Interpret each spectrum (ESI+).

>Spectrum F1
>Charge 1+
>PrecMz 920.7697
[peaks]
  '91.054','25' [C7H7+]
  '93.070','22' [C7H9+]
  '95.085','42' [C7H11+]
  '105.070','22' [C8H9+]
  '107.085','19' [C8H11+]
  '109.101','28' [C8H13+]
  '119.086','30' [C9H11+]
  '121.101','27' [C9H13+]
  '131.086','21' [C10H11+]
  '133.101','29' [C10H13+]
  '135.117','19' [C10H15+]
  '147.117','18' [C11H15+]
  '203.180','31' [C15H23+]
  '263.237','22' [C18H31O+]
  '337.274','51' [C21H37O3+]
  '599.504','100' [C39H67O4+]
  '601.519','23' [C39H69O4+]
  '623.504','42' [C41H67O4+]
[M+NH4]+ of TG 56:8, C59H98O6 (rule-based lipid annotation). Only the total of carbons and double bonds is known. Retention time: 1607 s.

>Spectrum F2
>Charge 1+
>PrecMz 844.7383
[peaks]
  '93.070','14' [C7H9+]
  '95.085','33' [C7H11+]
  '109.101','23' [C8H13+]
  '121.101','26' [C9H13+]
  '123.117','14' [C9H15+]
  '135.117','23' [C10H15+]
  '163.148','16' [C12H19+]
  '243.211','13' [C18H27+]
  '261.222','14' [C18H29O+]
  '311.259','15' [C19H35O3+]
  '313.274','22' [C19H37O3+]
  '545.457','24' [C35H61O4+]
  '547.474','23' [C35H63O4+]
  '549.488','100' [C35H65O4+]
  '571.473','63' [C37H63O4+]
  '573.488','47' [C37H65O4+]
  '575.503','20' [C37H67O4+]
  '599.503','16' [C39H67O4+]
triacylglycerol; TG 50:4; C53H94O6; [M+NH4]+. Only the total of carbons and double bonds is known. Retention time: 1622 s.

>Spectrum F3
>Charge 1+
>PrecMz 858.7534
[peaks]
  '261.198','1'
  '559.501','11'
  '561.494','40'
  '563.501','13' [C36H67O4+]
  '573.493','11'
  '575.521','4'
  '585.514','7'
  '587.503','9' [C38H67O4+]
  '589.549','1'
  '599.515','35'
  '601.507','5'
  '823.752','9'
  '841.751','100' [C54H99NO5+•]
Composition C54H100NO6+; not identified further. Class: Glycerolipids. Estimated probability 0.97. Retention time: 1627 s.

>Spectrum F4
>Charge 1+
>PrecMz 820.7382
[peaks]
  '95.085','15' [C7H11+]
  '97.101','8' [C7H13+]
  '109.101','10' [C8H13+]
  '121.101','11' [C9H13+]
  '123.117','9' [C9H15+]
  '135.117','12' [C10H15+]
  '137.133','6' [C10H17+]
  '149.132','6' [C11H17+]
  '211.206','4' [C14H27O+]
  '219.211','6' [C16H27+]
  '237.221','18' [C16H29O+]
  '265.253','9' [C18H33O+]
  '521.456','70' [C33H61O4+]
  '547.472','45' [C35H63O4+]
  '549.487','100' [C35H65O4+]
  '575.503','43' [C37H67O4+]
  '577.521','7' [C37H69O4+]
  '603.534','8' [C39H71O4+]
Level 3: TG 48:2 | C51H94O6 | [M+NH4]+. Only the total of carbons and double bonds is known. Retention time: 1630 s.

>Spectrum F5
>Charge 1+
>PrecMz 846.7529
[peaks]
  '93.069','2'
  '95.085','10' [C7H11+]
  '97.101','6' [C7H13+]
  '107.086','2'
  '109.101','7' [C8H13+]
  '111.117','4'
  '121.101','10' [C9H13+]
  '123.117','5' [C9H15+]
  '135.117','12' [C10H15+]
  '137.132','4'
  '149.132','5' [C11H17+]
  '219.211','5' [C16H27+]
  '237.221','17' [C16H29O+]
  '247.242','3'
  '265.252','8' [C18H33O+]
  '311.258','4'
  '547.472','58' [C35H63O4+]
  '575.503','100' [C37H67O4+]
Level 3: TG 50:3 | C53H96O6 | [M+NH4]+. Sum composition; the individual chains are not resolved. Retention time: 1631 s.

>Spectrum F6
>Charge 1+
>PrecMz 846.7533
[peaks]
  '95.085','20' [C7H11+]
  '97.101','8' [C7H13+]
  '109.101','16' [C8H13+]
  '121.101','11' [C9H13+]
  '123.117','13' [C9H15+]
  '135.117','11' [C10H15+]
  '137.133','7' [C10H17+]
  '149.133','6' [C11H17+]
  '237.222','11' [C16H29O+]
  '239.238','7' [C16H31O+]
  '245.227','5' [C18H29+]
  '263.237','14' [C18H31O+]
  '265.253','6' [C18H33O+]
  '547.473','33' [C35H63O4+]
  '549.488','100' [C35H65O4+]
  '573.488','70' [C37H65O4+]
  '575.504','71' [C37H67O4+]
  '601.519','25' [C39H69O4+]
triacylglycerol; TG 50:3; C53H96O6; [M+NH4]+. Sum composition; the individual chains are not resolved. Retention time: 1640 s.

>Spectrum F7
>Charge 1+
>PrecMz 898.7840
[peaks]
  '93.070','4'
  '95.085','18' [C7H11+]
  '97.101','5' [C7H13+]
  '107.085','5' [C8H11+]
  '109.101','10' [C8H13+]
  '121.101','9' [C9H13+]
  '123.117','8' [C9H15+]
  '133.101','4' [C10H13+]
  '135.117','9' [C10H15+]
  '137.133','5' [C10H17+]
  '149.133','6' [C11H17+]
  '163.149','4'
  '245.227','6' [C18H29+]
  '263.237','15' [C18H31O+]
  '265.253','10' [C18H33O+]
  '339.290','4' [C21H39O3+]
  '599.504','53' [C39H67O4+]
  '601.519','100' [C39H69O4+]
triacylglycerol; TG 54:5; C57H100O6; [M+NH4]+. Retention time: 1641 s.

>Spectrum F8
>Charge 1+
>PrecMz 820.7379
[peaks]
  '95.085','22' [C7H11+]
  '97.101','8' [C7H13+]
  '109.101','17' [C8H13+]
  '111.117','6' [C8H15+]
  '121.101','8' [C9H13+]
  '123.117','12' [C9H15+]
  '135.117','6' [C10H15+]
  '137.133','8' [C10H17+]
  '211.206','11' [C14H27O+]
  '239.237','10' [C16H31O+]
  '263.237','12' [C18H31O+]
  '313.274','5' [C19H37O3+]
  '521.456','18' [C33H61O4+]
  '523.472','95' [C33H63O4+]
  '547.473','100' [C35H63O4+]
  '549.487','25' [C35H65O4+]
  '575.503','80' [C37H67O4+]
  '577.520','9' [C37H69O4+]
Level 3: TG 48:2 | C51H94O6 | [M+NH4]+. Only the total of carbons and double bonds is known. Retention time: 1641 s.

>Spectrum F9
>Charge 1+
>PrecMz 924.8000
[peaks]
  '93.070','28' [C7H9+]
  '95.085','61' [C7H11+]
  '107.085','24' [C8H11+]
  '109.101','43' [C8H13+]
  '121.101','40' [C9H13+]
  '123.117','25' [C9H15+]
  '135.117','36' [C10H15+]
  '149.133','22' [C11H17+]
  '163.148','22' [C12H19+]
  '263.237','23' [C18H31O+]
  '265.253','26' [C18H33O+]
  '289.253','22' [C20H33O+]
  '577.518','20' [C37H69O4+]
  '578.523','48'
  '579.527','43'
  '601.520','100' [C39H69O4+]
  '625.518','97' [C41H69O4+]
  '627.535','99' [C41H71O4+]
triacylglycerol; TG 56:6; C59H102O6; [M+NH4]+. Retention time: 1647 s.

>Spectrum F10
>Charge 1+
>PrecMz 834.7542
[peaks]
  '95.085','27' [C7H11+]
  '97.101','13' [C7H13+]
  '109.101','19' [C8H13+]
  '111.117','9' [C8H15+]
  '121.101','16' [C9H13+]
  '123.117','14' [C9H15+]
  '135.117','17' [C10H15+]
  '137.133','10' [C10H17+]
  '237.222','15' [C16H29O+]
  '265.253','14' [C18H33O+]
  '535.473','100' [C34H63O4+]
  '537.489','28' [C34H65O4+]
  '549.489','56' [C35H65O4+]
  '561.489','72' [C36H65O4+]
  '563.504','95' [C36H67O4+]
  '575.504','77' [C37H67O4+]
  '577.520','12' [C37H69O4+]
  '589.521','22' [C38H69O4+]
triacylglycerol; TG 49:2; C52H96O6; [M+NH4]+. Sum composition; the individual chains are not resolved. Retention time: 1649 s.

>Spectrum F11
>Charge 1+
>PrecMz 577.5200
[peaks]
  '93.070','8' [C7H9+]
  '95.085','66' [C7H11+]
  '97.101','28' [C7H13+]
  '107.086','8' [C8H11+]
  '109.101','47' [C8H13+]
  '111.117','13' [C8H15+]
  '121.101','27' [C9H13+]
  '123.117','23' [C9H15+]
  '135.117','27' [C10H15+]
  '137.133','12' [C10H17+]
  '149.133','13' [C11H17+]
  '151.148','7' [C11H19+]
  '163.148','5' [C12H19+]
  '165.164','5' [C12H21+]
  '239.237','16' [C16H31O+]
  '247.242','10' [C18H31+]
  '265.253','22' [C18H33O+]
  '577.519','100' [precursor]
Composition C37H69O4+; not identified further. Class: Glycerolipids. Estimated probability 1.00. Retention time: 1649 s.

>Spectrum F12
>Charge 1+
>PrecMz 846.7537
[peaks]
  '93.070','8' [C7H9+]
  '95.085','21' [C7H11+]
  '107.085','6' [C8H11+]
  '109.101','15' [C8H13+]
  '121.101','12' [C9H13+]
  '123.117','9' [C9H15+]
  '135.117','7' [C10H15+]
  '163.148','9' [C12H19+]
  '239.237','17' [C16H31O+]
  '243.211','10' [C18H27+]
  '261.221','11' [C18H29O+]
  '313.274','29' [C19H37O3+]
  '547.472','7' [C35H63O4+]
  '549.488','13' [C35H65O4+]
  '551.504','87' [C35H67O4+]
  '573.488','100' [C37H65O4+]
  '575.503','11' [C37H67O4+]
  '577.519','11' [C37H69O4+]
triacylglycerol; TG 50:3; C53H96O6; [M+NH4]+. Sum composition; the individual chains are not resolved. Retention time: 1651 s.

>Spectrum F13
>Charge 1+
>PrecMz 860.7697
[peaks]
  '95.085','26' [C7H11+]
  '97.101','10' [C7H13+]
  '109.101','20' [C8H13+]
  '121.101','13' [C9H13+]
  '123.117','12' [C9H15+]
  '135.117','14' [C10H15+]
  '137.133','8' [C10H17+]
  '149.133','7' [C11H17+]
  '225.222','7' [C15H29O+]
  '251.238','7' [C17H31O+]
  '263.237','14' [C18H31O+]
  '265.253','11' [C18H33O+]
  '561.489','71' [C36H65O4+]
  '563.504','100' [C36H67O4+]
  '575.504','44' [C37H67O4+]
  '587.504','39' [C38H67O4+]
  '589.521','15' [C38H69O4+]
  '601.520','54' [C39H69O4+]
Level 3: TG 51:3 | C54H98O6 | [M+NH4]+. Sum composition; the individual chains are not resolved. Retention time: 1652 s.

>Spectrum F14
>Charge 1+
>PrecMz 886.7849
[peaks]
  '93.070','6' [C7H9+]
  '95.085','24' [C7H11+]
  '97.101','9' [C7H13+]
  '107.085','6' [C8H11+]
  '109.101','17' [C8H13+]
  '121.101','17' [C9H13+]
  '123.117','11' [C9H15+]
  '135.117','16' [C10H15+]
  '137.133','6' [C10H17+]
  '149.133','9' [C11H17+]
  '251.237','12' [C17H31O+]
  '263.237','15' [C18H31O+]
  '265.253','14' [C18H33O+]
  '339.290','6' [C21H39O3+]
  '587.503','83' [C38H67O4+]
  '589.520','100' [C38H69O4+]
  '599.504','12' [C39H67O4+]
  '601.519','77' [C39H69O4+]
triacylglycerol; TG 53:4; C56H100O6; [M+NH4]+. Sum composition; the individual chains are not resolved. Retention time: 1652 s.

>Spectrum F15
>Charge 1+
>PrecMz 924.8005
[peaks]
  '91.054','31' [C7H7+]
  '95.085','75' [C7H11+]
  '107.085','31' [C8H11+]
  '109.101','51' [C8H13+]
  '119.086','31' [C9H11+]
  '121.101','47' [C9H13+]
  '131.086','31' [C10H11+]
  '133.101','33' [C10H13+]
  '135.117','42' [C10H15+]
  '265.253','36' [C18H33O+]
  '339.289','47' [C21H39O3+]
  '575.504','75' [C37H67O4+]
  '577.519','75' [C37H69O4+]
  '601.519','44' [C39H69O4+]
  '603.535','70' [C39H71O4+]
  '625.519','100' [C41H69O4+]
  '627.535','60' [C41H71O4+]
  '651.535','97' [C43H71O4+]
Lipid: TG 56:6 (C59H102O6, [M+NH4]+). Only the total of carbons and double bonds is known. Retention time: 1655 s.

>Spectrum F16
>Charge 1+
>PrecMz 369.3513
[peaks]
  '95.085','8' [C7H11+]
  '109.101','10' [C8H13+]
  '123.117','5' [C9H15+]
  '135.117','14' [C10H15+]
  '147.117','20' [C11H15+]
  '149.133','8' [C11H17+]
  '161.133','21' [C12H17+]
  '163.148','5' [C12H19+]
  '175.148','9' [C13H19+]
  '189.164','6' [C14H21+]
  '203.180','6' [C15H23+]
  '215.180','8' [C16H23+]
  '233.227','5' [C17H29+]
  '243.211','9' [C18H27+]
  '257.226','6' [C19H29+]
  '259.242','7' [C19H31+]
  '287.274','5' [C21H35+ loss of C6H10]
  '369.352','100' [precursor]
Composition C27H45+; not identified further. Class: Steroids and steroid derivatives. Estimated probability 1.00. Retention time: 1656 s.

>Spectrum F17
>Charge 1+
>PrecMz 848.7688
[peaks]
  '95.085','16' [C7H11+]
  '97.101','8' [C7H13+]
  '109.101','11' [C8H13+]
  '111.117','5' [C8H15+]
  '121.101','8' [C9H13+]
  '123.117','7' [C9H15+]
  '135.117','10' [C10H15+]
  '137.133','4' [C10H17+]
  '149.133','5' [C11H17+]
  '219.211','4' [C16H27+]
  '237.222','9' [C16H29O+]
  '239.237','7' [C16H31O+]
  '247.243','5' [C18H31+]
  '265.253','15' [C18H33O+]
  '549.488','100' [C35H65O4+]
  '575.504','68' [C37H67O4+]
  '577.519','57' [C37H69O4+]
  '603.535','16' [C39H71O4+]
Level 3: TG 50:2 | C53H98O6 | [M+NH4]+. Retention time: 1660 s.

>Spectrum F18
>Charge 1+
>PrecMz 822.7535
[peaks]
  '95.085','18' [C7H11+]
  '97.101','5' [C7H13+]
  '109.101','10' [C8H13+]
  '111.117','4' [C8H15+]
  '121.101','4' [C9H13+]
  '123.117','8' [C9H15+]
  '135.117','3'
  '137.132','3'
  '211.206','8' [C14H27O+]
  '237.221','4' [C16H29O+]
  '239.237','10' [C16H31O+]
  '247.241','2'
  '265.252','8' [C18H33O+]
  '313.274','3'
  '523.473','62' [C33H63O4+]
  '549.488','100' [C35H65O4+]
  '551.504','27' [C35H67O4+]
  '577.519','47' [C37H69O4+]
triacylglycerol; TG 48:1; C51H96O6; [M+NH4]+. Retention time: 1662 s.

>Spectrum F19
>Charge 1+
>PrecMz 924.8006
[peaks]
  '91.054','18' [C7H7+]
  '95.085','27' [C7H11+]
  '105.070','15' [C8H9+]
  '109.101','16' [C8H13+]
  '119.086','21' [C9H11+]
  '121.101','19' [C9H13+]
  '131.086','15' [C10H11+]
  '133.101','21' [C10H13+]
  '135.117','16' [C10H15+]
  '203.180','33' [C15H23+]
  '265.253','16' [C18H33O+]
  '269.227','17' [C20H29+]
  '337.274','16' [C21H37O3+]
  '339.290','31' [C21H39O3+]
  '341.306','18' [C21H41O3+]
  '577.519','13' [C37H69O4+]
  '603.535','100' [C39H71O4+]
  '625.519','29' [C41H69O4+]
[M+NH4]+ of TG 56:6, C59H102O6 (rule-based lipid annotation). Sum composition; the individual chains are not resolved. Retention time: 1663 s.

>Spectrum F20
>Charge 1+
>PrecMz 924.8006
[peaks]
  '269.216','3'
  '287.221','7' [C16H31O4+]
  '313.333','1'
  '339.285','3'
  '341.295','2'
  '551.513','5'
  '577.540','9'
  '601.565','5'
  '603.537','100' [C39H71O4+]
  '604.325','1'
  '605.540','3'
  '623.522','14'
  '625.526','22'
  '627.521','10' [C40H69NO4+•]
  '651.554','10' [C40H75O6+]
  '889.803','6'
  '907.773','86' [C59H103O6+ loss of NH3]
Composition C59H106NO6+; not identified further. Class: Glycerolipids. Estimated probability 0.97. Retention time: 1663 s.

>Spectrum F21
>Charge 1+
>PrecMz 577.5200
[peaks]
  '93.070','5' [C7H9+]
  '95.085','40' [C7H11+]
  '97.101','17' [C7H13+]
  '107.085','5' [C8H11+]
  '109.101','29' [C8H13+]
  '111.117','9' [C8H15+]
  '121.101','16' [C9H13+]
  '123.117','15' [C9H15+]
  '135.117','16' [C10H15+]
  '137.133','8' [C10H17+]
  '149.133','9' [C11H17+]
  '151.148','5' [C11H19+]
  '163.148','4' [C12H19+]
  '165.164','4' [C12H21+]
  '239.237','12' [C16H31O+]
  '247.242','8' [C18H31+]
  '265.253','17' [C18H33O+]
  '577.518','100' [precursor]
Composition C37H69O4+; not identified further. Estimated probability 1.00. Retention time: 1665 s.

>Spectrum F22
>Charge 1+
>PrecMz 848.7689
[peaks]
  '95.085','13' [C7H11+]
  '97.101','4' [C7H13+]
  '109.101','10' [C8H13+]
  '121.101','5' [C9H13+]
  '123.117','8' [C9H15+]
  '135.117','4' [C10H15+]
  '137.132','4' [C10H17+]
  '149.132','3'
  '237.222','3'
  '239.237','10' [C16H31O+]
  '263.237','6' [C18H31O+]
  '265.253','4' [C18H33O+]
  '313.274','5' [C19H37O3+]
  '549.488','29' [C35H65O4+]
  '551.504','49' [C35H67O4+]
  '575.503','100' [C37H67O4+]
  '577.519','20' [C37H69O4+]
  '603.534','4' [C39H71O4+]
Lipid: TG 50:2 (C53H98O6, [M+NH4]+). Retention time: 1669 s.

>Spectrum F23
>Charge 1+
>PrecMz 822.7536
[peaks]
  '95.085','13' [C7H11+]
  '97.101','5' [C7H13+]
  '109.101','11' [C8H13+]
  '111.117','4'
  '121.101','5' [C9H13+]
  '123.117','7' [C9H15+]
  '135.117','5' [C10H15+]
  '137.133','3'
  '149.133','2'
  '211.206','5' [C14H27O+]
  '237.222','4' [C16H29O+]
  '239.237','11' [C16H31O+]
  '265.253','7' [C18H33O+]
  '313.274','7' [C19H37O3+]
  '523.473','46' [C33H63O4+]
  '549.488','100' [C35H65O4+]
  '551.504','36' [C35H67O4+]
  '577.519','38' [C37H69O4+]
triacylglycerol; TG 48:1; C51H96O6; [M+NH4]+. Only the total of carbons and double bonds is known. Retention time: 1671 s.

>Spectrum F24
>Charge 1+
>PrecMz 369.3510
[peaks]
  '95.085','4' [C7H11+]
  '109.101','6' [C8H13+]
  '123.117','3' [C9H15+]
  '135.117','10' [C10H15+]
  '147.117','14' [C11H15+]
  '149.133','6' [C11H17+]
  '161.133','14' [C12H17+]
  '175.148','6' [C13H19+]
  '189.164','5' [C14H21+]
  '203.180','4' [C15H23+]
  '215.180','5' [C16H23+]
  '233.227','4' [C17H29+]
  '243.211','6' [C18H27+]
  '257.227','4' [C19H29+]
  '259.242','6' [C19H31+]
  '273.258','3' [C20H33+ loss of C7H12]
  '287.274','4' [C21H35+ loss of C6H10]
  '369.352','100' [precursor]
Composition C27H45+; not identified further. Class: Steroids and steroid derivatives. Estimated probability 1.00. Retention time: 1676 s.

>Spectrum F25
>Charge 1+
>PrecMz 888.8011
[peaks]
  '95.085','15' [C7H11+]
  '97.101','7' [C7H13+]
  '109.101','11' [C8H13+]
  '111.117','5' [C8H15+]
  '121.101','9' [C9H13+]
  '123.117','6' [C9H15+]
  '135.117','11' [C10H15+]
  '149.133','6' [C11H17+]
  '247.242','5' [C18H31+]
  '251.237','6' [C17H31O+]
  '265.253','16' [C18H33O+]
  '339.290','5' [C21H39O3+]
  '575.503','5' [C37H67O4+]
  '589.520','100' [C38H69O4+]
  '591.535','25' [C38H71O4+]
  '601.519','20' [C39H69O4+]
  '603.535','44' [C39H71O4+]
  '615.535','4' [C40H71O4+]
Lipid: TG 53:3 (C56H102O6, [M+NH4]+). Sum composition; the individual chains are not resolved. Retention time: 1678 s.

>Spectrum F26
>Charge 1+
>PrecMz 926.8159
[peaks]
  '93.070','15' [C7H9+]
  '95.085','40' [C7H11+]
  '107.085','15' [C8H11+]
  '109.101','30' [C8H13+]
  '121.101','28' [C9H13+]
  '123.117','15' [C9H15+]
  '133.101','16' [C10H13+]
  '135.117','23' [C10H15+]
  '203.180','16' [C15H23+]
  '265.253','27' [C18H33O+]
  '315.269','25' [C22H35O+]
  '339.290','21' [C21H39O3+]
  '577.519','100' [C37H69O4+]
  '603.535','46' [C39H71O4+]
  '625.519','20' [C41H69O4+]
  '627.535','82' [C41H71O4+]
  '629.551','26' [C41H73O4+]
  '653.551','68' [C43H73O4+]
[M+NH4]+ of TG 56:5, C59H104O6 (rule-based lipid annotation). Sum composition; the individual chains are not resolved. Retention time: 1679 s.

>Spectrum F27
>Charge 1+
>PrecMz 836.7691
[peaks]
  '95.085','17' [C7H11+]
  '97.101','7' [C7H13+]
  '109.101','13' [C8H13+]
  '111.117','5' [C8H15+]
  '121.101','6' [C9H13+]
  '123.117','7' [C9H15+]
  '135.117','6' [C10H15+]
  '137.133','4' [C10H17+]
  '225.222','6' [C15H29O+]
  '239.237','11' [C16H31O+]
  '265.252','8' [C18H33O+]
  '537.488','66' [C34H65O4+]
  '549.488','12' [C35H65O4+]
  '551.504','20' [C35H67O4+]
  '563.504','100' [C36H67O4+]
  '565.519','7' [C36H69O4+]
  '577.519','56' [C37H69O4+]
  '591.537','5' [C38H71O4+]
[M+NH4]+ of TG 49:1, C52H98O6 (rule-based lipid annotation). Retention time: 1680 s.

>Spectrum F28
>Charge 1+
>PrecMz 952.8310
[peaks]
  '93.070','20' [C7H9+]
  '95.085','54' [C7H11+]
  '105.070','17' [C8H9+]
  '107.085','20' [C8H11+]
  '109.101','36' [C8H13+]
  '119.086','17' [C9H11+]
  '121.101','40' [C9H13+]
  '123.117','18' [C9H15+]
  '131.086','23' [C10H11+]
  '133.101','18' [C10H13+]
  '135.117','33' [C10H15+]
  '265.253','32' [C18H33O+]
  '341.284','28' [C24H37O+]
  '577.520','78' [C37H69O4+]
  '603.535','49' [C39H71O4+]
  '653.551','100' [C43H73O4+]
  '654.555','26'
  '679.567','62' [C45H75O4+]
triacylglycerol; TG 58:6; C61H106O6; [M+NH4]+. Only the total of carbons and double bonds is known. Retention time: 1680 s.

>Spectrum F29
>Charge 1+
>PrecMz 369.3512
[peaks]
  '95.085','4' [C7H11+]
  '109.101','6' [C8H13+]
  '123.117','3' [C9H15+]
  '135.117','10' [C10H15+]
  '147.117','12' [C11H15+]
  '149.133','6' [C11H17+]
  '161.133','14' [C12H17+]
  '175.148','7' [C13H19+]
  '189.164','4' [C14H21+]
  '203.180','4' [C15H23+]
  '215.180','5' [C16H23+]
  '233.227','4' [C17H29+]
  '243.211','6' [C18H27+]
  '257.227','4' [C19H29+]
  '259.242','5' [C19H31+]
  '273.258','3' [C20H33+ loss of C7H12]
  '287.274','4' [C21H35+ loss of C6H10]
  '369.352','100' [precursor]
Composition C27H45+; not identified further. Class: Steroids and steroid derivatives. Estimated probability 1.00. Retention time: 1685 s.

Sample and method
Source: Homo sapiens
Mass spectrometer: LTQ Velos ETD
Material: blood plasma
Clinical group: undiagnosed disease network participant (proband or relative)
Method: LC-MS/MS lipidomics positive mode
Study: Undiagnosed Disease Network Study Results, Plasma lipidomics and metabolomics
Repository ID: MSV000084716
